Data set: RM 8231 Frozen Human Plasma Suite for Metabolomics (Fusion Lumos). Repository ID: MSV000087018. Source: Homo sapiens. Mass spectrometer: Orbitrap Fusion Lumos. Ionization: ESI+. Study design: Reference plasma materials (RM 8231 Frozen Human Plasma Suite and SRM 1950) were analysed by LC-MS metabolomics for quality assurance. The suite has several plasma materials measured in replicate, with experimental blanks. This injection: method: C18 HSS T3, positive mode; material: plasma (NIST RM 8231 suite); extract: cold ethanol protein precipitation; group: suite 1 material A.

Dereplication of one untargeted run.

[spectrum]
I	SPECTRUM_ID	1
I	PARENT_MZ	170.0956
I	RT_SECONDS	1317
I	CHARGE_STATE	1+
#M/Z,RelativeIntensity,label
55.0537,4,C4H7+
55.9339,33,
65.0380,6,C5H5+
70.0647,4,C4H8N+
80.0490,4,C5H6N+
82.0642,4,C5H8N+
92.0486,40,C6H6N+
93.0564,79,C6H7N+•
96.0437,3,
96.0799,3,
101.9489,9,
110.0592,4,
115.0530,3,
119.9599,3,
124.0747,9,
142.0856,5,
153.0692,5,C12H9+
170.0954,100,C12H12N+ precursor
Annotation: Ion formula C12H12N+; adduct and structure open.

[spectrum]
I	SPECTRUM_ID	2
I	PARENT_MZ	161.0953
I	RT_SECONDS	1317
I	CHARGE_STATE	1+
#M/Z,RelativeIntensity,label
56.9643,18,
67.0536,13,C5H7+
79.0535,21,C6H7+
81.0691,20,C6H9+
91.0534,62,C7H7+
93.0692,16,C7H9+
103.0231,20,
105.0690,100,C8H9+
115.0535,12,C9H7+
117.0688,16,C9H9+
119.0291,19,
119.0846,53,C9H11+
121.0638,16,C8H9O+
133.0335,29,
133.1002,35,C10H13+
146.0715,23,C10H10O+•
146.9934,13,
161.0950,64,C11H13O+ precursor
Annotation: Ion formula C11H13O+; adduct and structure open.

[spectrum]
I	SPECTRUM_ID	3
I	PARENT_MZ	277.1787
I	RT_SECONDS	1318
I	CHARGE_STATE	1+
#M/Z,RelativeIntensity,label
57.0693,38,C4H9+
67.0536,2,
79.0535,2,
81.0690,4,C6H9+
84.9592,3,
95.0849,2,
179.1054,26,C11H15O2+
194.9474,3,
219.1362,4,C14H19O2+
222.9423,5,
235.1680,100,C15H23O2+
248.9399,3,
277.1787,48,C17H25O3+ precursor
Annotation: Ion formula C17H25O3+; adduct and structure open.

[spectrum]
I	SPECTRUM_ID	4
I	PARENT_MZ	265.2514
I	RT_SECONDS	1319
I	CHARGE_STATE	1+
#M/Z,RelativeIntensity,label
55.0538,67,C4H7+
57.0694,47,C4H9+
67.0536,47,C5H7+
69.0693,100,C5H9+
81.0692,58,C6H9+
83.0847,65,C6H11+
84.9590,86,
93.0690,36,C7H9+
95.0847,66,C7H11+
97.1003,43,C7H13+
98.9746,73,
109.1004,34,C8H13+
110.9745,31,
121.1003,47,C9H13+
131.0005,29,
158.9955,41,
177.0059,29,
265.2515,36,C18H33O+ precursor
Annotation: Ion formula C18H33O+; adduct and structure open.
